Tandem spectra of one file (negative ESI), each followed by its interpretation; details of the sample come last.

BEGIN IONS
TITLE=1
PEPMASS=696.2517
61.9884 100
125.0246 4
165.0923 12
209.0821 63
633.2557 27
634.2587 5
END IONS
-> Unknown. Collision energy 27.5.

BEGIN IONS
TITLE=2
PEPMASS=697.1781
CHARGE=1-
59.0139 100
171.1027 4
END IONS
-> Level 4: C34H34O16 | [M-H]-. Collision energy 27.5.
Peak formulas, by exact mass: 171.1027 C9H15O3- | 59.0139 C2H3O2-

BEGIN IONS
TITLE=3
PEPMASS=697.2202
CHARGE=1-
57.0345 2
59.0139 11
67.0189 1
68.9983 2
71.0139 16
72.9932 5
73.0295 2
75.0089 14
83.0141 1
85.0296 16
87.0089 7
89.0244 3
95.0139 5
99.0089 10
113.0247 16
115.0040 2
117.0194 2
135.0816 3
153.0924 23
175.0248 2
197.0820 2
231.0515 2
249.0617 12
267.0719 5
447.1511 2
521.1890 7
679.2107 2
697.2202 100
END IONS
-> Tentative composition C28H41O20-. Collision energy 27.5.
Peak formulas, by exact mass: 697.2202 precursor | 679.2107 C28H39O19- (loss of H2O) | 521.1890 C22H33O14- (loss of C6H8O6) | 447.1511 C19H27O12- | 267.0719 C9H15O9- | 249.0617 C9H13O8- | 231.0515 C9H11O7- | 197.0820 C10H13O4- | 175.0248 C6H7O6- | 153.0924 C9H13O2- | 135.0816 C9H11O- | 117.0194 C4H5O4- | 115.0040 C4H3O4- | 113.0247 C5H5O3- | 99.0089 C4H3O3- | 95.0139 C5H3O2- | 89.0244 C3H5O3- | 87.0089 C3H3O3- | 85.0296 C4H5O2- | 83.0141 C4H3O2- | 75.0089 C2H3O3- | 73.0295 C3H5O2- | 72.9932 C2HO3- | 71.0139 C3H3O2- | 68.9983 C3HO2- | 67.0189 C4H3O- | 59.0139 C2H3O2- | 57.0345 C3H5O-

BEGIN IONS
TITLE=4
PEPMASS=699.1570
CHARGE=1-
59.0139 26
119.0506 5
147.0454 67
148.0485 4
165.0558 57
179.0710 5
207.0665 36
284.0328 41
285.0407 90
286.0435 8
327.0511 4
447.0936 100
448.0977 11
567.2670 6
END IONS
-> Tentative composition C33H31O17-. Collision energy 27.5.
Peak formulas, by exact mass: 447.0936 C21H19O11- | 327.0511 C17H11O7- | 285.0407 C15H9O6- | 284.0328 C15H8O6-• | 207.0665 C11H11O4- | 179.0710 C10H11O3- | 165.0558 C9H9O3- | 147.0454 C9H7O2- | 119.0506 C8H7O- | 59.0139 C2H3O2-

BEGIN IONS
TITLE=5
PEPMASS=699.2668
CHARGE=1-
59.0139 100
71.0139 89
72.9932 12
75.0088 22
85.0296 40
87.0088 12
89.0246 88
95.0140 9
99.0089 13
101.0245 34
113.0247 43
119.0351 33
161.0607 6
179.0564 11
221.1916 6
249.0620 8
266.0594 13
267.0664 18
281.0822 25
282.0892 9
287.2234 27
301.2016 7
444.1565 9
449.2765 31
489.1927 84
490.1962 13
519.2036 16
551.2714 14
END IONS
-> Likely formula C36H44O14 ([M-H]-, ion C36H43O14-). Collision energy 27.5.
Peak formulas, by exact mass: 519.2036 C30H31O8- (loss of C6H12O6) | 489.1927 C29H29O7- | 301.2016 C16H29O5- | 287.2234 C16H31O4- | 281.0822 C17H13O4- | 267.0664 C16H11O4- | 266.0594 C16H10O4-• | 249.0620 C9H13O8- | 221.1916 C15H25O- | 179.0564 C6H11O6- | 161.0607 C10H9O2- | 119.0351 C4H7O4- | 113.0247 C5H5O3- | 101.0245 C4H5O3- | 99.0089 C4H3O3- | 95.0140 C5H3O2- | 89.0246 C3H5O3- | 87.0088 C3H3O3- | 85.0296 C4H5O2- | 75.0088 C2H3O3- | 72.9932 C2HO3- | 71.0139 C3H3O2- | 59.0139 C2H3O2-

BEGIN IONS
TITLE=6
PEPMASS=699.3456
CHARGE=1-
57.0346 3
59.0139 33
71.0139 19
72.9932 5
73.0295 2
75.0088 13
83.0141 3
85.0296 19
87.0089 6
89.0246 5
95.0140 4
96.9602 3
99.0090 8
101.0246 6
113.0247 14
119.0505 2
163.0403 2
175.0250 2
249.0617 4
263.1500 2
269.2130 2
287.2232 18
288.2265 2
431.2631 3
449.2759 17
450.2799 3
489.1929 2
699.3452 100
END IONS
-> Tentative composition C31H55O17-. Collision energy 27.5.
Peak formulas, by exact mass: 699.3452 precursor | 449.2759 C22H41O9- | 287.2232 C16H31O4- | 269.2130 C16H29O3- | 263.1500 C12H23O6- | 249.0617 C9H13O8- | 175.0250 C6H7O6- | 163.0403 C9H7O3- | 119.0505 C8H7O- | 113.0247 C5H5O3- | 101.0246 C4H5O3- | 99.0090 C4H3O3- | 95.0140 C5H3O2- | 89.0246 C3H5O3- | 87.0089 C3H3O3- | 85.0296 C4H5O2- | 83.0141 C4H3O2- | 75.0088 C2H3O3- | 73.0295 C3H5O2- | 72.9932 C2HO3- | 71.0139 C3H3O2- | 59.0139 C2H3O2- | 57.0346 C3H5O-

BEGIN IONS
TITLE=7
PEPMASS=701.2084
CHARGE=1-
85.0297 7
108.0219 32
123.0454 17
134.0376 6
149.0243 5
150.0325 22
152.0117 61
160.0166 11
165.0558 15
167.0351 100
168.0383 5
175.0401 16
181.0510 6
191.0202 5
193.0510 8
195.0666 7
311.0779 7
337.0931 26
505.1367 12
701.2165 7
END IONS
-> Likely formula C34H38O16 ([M-H]-, ion C34H37O16-). Collision energy 27.5.
Peak formulas, by exact mass: 701.2165 precursor | 505.1367 C24H25O12- (loss of C10H12O4) | 337.0931 C16H17O8- | 311.0779 C14H15O8- | 195.0666 C10H11O4- | 193.0510 C10H9O4- | 191.0202 C6H7O7- | 181.0510 C9H9O4- | 175.0401 C10H7O3- | 167.0351 C8H7O4- | 165.0558 C9H9O3- | 152.0117 C7H4O4-• | 150.0325 C8H6O3-• | 149.0243 C8H5O3- | 123.0454 C7H7O2- | 108.0219 C6H4O2-• | 85.0297 C4H5O2-

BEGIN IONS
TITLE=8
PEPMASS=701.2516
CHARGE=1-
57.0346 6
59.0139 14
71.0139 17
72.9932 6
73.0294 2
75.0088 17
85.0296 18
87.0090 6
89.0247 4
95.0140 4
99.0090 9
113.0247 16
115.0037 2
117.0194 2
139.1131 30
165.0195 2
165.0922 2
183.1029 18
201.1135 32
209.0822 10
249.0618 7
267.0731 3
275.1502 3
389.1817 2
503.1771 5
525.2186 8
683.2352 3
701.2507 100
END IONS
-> Level 4: C28H45O20-. Collision energy 27.5.
Peak formulas, by exact mass: 701.2507 precursor | 525.2186 C22H37O14- (loss of C6H8O6) | 503.1771 C22H31O13- (loss of C6H14O7) | 389.1817 C18H29O9- | 275.1502 C13H23O6- | 267.0731 C9H15O9- | 249.0618 C9H13O8- | 209.0822 C11H13O4- | 201.1135 C10H17O4- | 183.1029 C10H15O3- | 165.0922 C10H13O2- | 165.0195 C8H5O4- | 139.1131 C9H15O- | 117.0194 C4H5O4- | 115.0037 C4H3O4- | 113.0247 C5H5O3- | 99.0090 C4H3O3- | 95.0140 C5H3O2- | 89.0247 C3H5O3- | 87.0090 C3H3O3- | 85.0296 C4H5O2- | 75.0088 C2H3O3- | 73.0294 C3H5O2- | 72.9932 C2HO3- | 71.0139 C3H3O2- | 59.0139 C2H3O2- | 57.0346 C3H5O-

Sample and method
Study organism: Rhynchosia volubilis
MS platform: Q Exactive
Project: Reference metabolome of Rhynchosia volubilis, several tissues, redundant spectra removed
